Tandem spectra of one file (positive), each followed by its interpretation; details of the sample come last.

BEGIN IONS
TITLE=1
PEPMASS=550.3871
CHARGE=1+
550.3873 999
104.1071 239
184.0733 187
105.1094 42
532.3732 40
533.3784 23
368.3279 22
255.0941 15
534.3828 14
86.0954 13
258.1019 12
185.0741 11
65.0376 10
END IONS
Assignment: lysophosphatidylcholine; LPC 20:1; C28H56NO7P; [M+H]+. Retention 141 s.
Annotated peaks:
  65.0376 C5H5+
  86.0954 C5H12N+
  104.1071 C5H14NO+
  184.0733 C5H15NO4P+
  550.3873 C28H57NO7P+ precursor

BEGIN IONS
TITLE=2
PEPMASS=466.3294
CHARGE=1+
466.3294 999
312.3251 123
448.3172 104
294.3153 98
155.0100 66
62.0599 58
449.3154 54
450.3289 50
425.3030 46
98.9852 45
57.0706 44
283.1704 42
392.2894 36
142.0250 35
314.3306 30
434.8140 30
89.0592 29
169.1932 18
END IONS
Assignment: Ion formula C23H49NO6P+; adduct and structure open. Likely class: Glycerophospholipids. Retention 159 s.
Annotated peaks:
  57.0706 C4H9+
  62.0599 C2H8NO+
  155.0100 C3H8O5P+
  294.3153 C20H40N+
  312.3251 C20H42NO+
  425.3030 C21H46O6P+
  448.3172 C23H47NO5P+
  466.3294 C23H49NO6P+ precursor

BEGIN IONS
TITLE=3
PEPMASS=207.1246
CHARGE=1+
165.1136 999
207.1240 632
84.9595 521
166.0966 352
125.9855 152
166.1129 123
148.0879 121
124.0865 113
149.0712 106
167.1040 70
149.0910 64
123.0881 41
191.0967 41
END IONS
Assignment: Ion formula C10H15N4O+; adduct and structure open. Retention 115 s.
Annotated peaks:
  124.0865 C6H10N3+
  149.0712 C8H9N2O+
  165.1136 C8H13N4+
  166.0966 C8H12N3O+
  207.1240 C10H15N4O+ precursor

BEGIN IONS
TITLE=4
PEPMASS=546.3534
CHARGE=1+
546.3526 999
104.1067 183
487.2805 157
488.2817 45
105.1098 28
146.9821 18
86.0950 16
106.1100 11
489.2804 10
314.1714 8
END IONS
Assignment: C26H54NO7P, seen as [M+Na]+: LPC 18:0. Retention 136 s.
Annotated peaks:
  104.1067 C5H14NO+
  146.9821 C2H5NaO4P+
  487.2805 C23H45NaO7P+
  546.3526 C26H54NNaO7P+ precursor

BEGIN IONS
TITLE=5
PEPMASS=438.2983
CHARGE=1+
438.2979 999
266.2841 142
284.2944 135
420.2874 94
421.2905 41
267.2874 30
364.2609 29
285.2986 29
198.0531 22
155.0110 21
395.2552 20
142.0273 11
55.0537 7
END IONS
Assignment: Level 3: C21H44NO6P | [M+H]+ | LPE O-16:1 or isomer. The chain is known only by its carbons and double bonds. Retention 104 s.
Annotated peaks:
  155.0110 C3H8O5P+
  198.0531 C5H13NO5P+
  266.2841 C18H36N+
  284.2944 C18H38NO+
  364.2609 C18H39NO4P+
  420.2874 C21H43NO5P+
  438.2979 C21H45NO6P+ precursor

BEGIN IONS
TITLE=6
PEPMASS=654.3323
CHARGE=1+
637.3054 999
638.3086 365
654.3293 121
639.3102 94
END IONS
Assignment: No annotation. Retention 153 s.

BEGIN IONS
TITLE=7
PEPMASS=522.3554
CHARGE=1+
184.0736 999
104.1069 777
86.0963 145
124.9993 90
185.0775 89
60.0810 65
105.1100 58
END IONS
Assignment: lysophosphatidylcholine; LPC 18:1; C26H52NO7P; [M+H]+. Retention 95 s.
Annotated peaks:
  60.0810 C3H10N+
  86.0963 C5H12N+
  104.1069 C5H14NO+
  124.9993 C2H6O4P+
  184.0736 C5H15NO4P+

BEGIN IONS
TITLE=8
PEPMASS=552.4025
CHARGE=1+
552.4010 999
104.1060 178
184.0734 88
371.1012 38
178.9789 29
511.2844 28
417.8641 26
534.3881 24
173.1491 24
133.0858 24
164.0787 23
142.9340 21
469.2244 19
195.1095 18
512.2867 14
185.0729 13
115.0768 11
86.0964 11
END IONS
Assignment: Lipid: LPC 20:0 (C28H58NO7P, [M+H]+). Retention 184 s.
Annotated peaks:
  86.0964 C5H12N+
  104.1060 C5H14NO+
  184.0734 C5H15NO4P+
  552.4010 C28H59NO7P+ precursor

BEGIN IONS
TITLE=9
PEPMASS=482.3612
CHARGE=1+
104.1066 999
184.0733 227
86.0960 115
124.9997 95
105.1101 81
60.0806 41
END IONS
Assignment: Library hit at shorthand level: LPC O-16:0 | C24H52NO6P | [M+H]+. Retention 105 s.
Annotated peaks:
  60.0806 C3H10N+
  86.0960 C5H12N+
  104.1066 C5H14NO+
  124.9997 C2H6O4P+
  184.0733 C5H15NO4P+

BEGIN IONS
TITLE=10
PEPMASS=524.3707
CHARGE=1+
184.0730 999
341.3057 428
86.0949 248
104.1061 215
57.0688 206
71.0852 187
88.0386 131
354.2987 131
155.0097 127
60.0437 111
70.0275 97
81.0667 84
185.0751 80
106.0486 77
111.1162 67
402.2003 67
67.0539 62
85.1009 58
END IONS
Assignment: Lipid: LPC 18:0 (C26H54NO7P, [M+H]+). Branching and the place of the chain on the backbone are not determined. Retention 126 s.
Annotated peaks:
  60.0437 C2H6NO+
  67.0539 C5H7+
  71.0852 C5H11+
  85.1009 C6H13+
  88.0386 C3H6NO2+
  104.1061 C5H14NO+
  111.1162 C8H15+
  155.0097 C3H8O5P+
  184.0730 C5H15NO4P+
  341.3057 C21H41O3+
  354.2987 C21H40NO3+

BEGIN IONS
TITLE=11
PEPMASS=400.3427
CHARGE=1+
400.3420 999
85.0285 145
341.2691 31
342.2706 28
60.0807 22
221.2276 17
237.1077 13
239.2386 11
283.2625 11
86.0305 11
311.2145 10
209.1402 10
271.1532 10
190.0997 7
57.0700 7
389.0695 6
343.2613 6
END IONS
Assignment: acylcarnitine; CAR 16:0; C23H45NO4; [M+H]+. The spectrum gives chain length, not branching or attachment site. Retention 97 s.
Annotated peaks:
  57.0700 C4H9+
  60.0807 C3H10N+
  85.0285 C4H5O2+
  283.2625 C18H35O2+
  341.2691 C20H37O4+
  400.3420 C23H46NO4+ precursor

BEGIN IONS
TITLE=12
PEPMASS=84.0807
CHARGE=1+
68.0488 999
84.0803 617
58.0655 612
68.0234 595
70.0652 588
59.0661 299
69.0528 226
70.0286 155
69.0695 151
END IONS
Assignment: Ion formula C5H10N+; adduct and structure open. Retention 121 s.
Structure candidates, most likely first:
  1-methyl-1-azoniabicyclo[1.1.1]pentane, C[N+]12CC(C1)C2 as [M]+ (0.05)
  1-methyl-2-methylideneazetidine, C=C1CCN1C as [M+H]+ (0.05)
  1-Methylpyrrolinium, C[N+]1=CCCC1 as [M]+ (0.04)
  not listed (0.86)
Annotated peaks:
  58.0655 C3H8N+
  68.0488 C4H6N+
  70.0652 C4H8N+
  84.0803 C5H10N+ precursor

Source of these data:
Sample origin: Mus musculus
Material: gastric corpus isolated glands
Method: lipidomics CSH positive MS/MS
Data set: Metabolomics Workbench ST000354 - GNPS - Metabolite comparison of mouse gastric tissue and glands
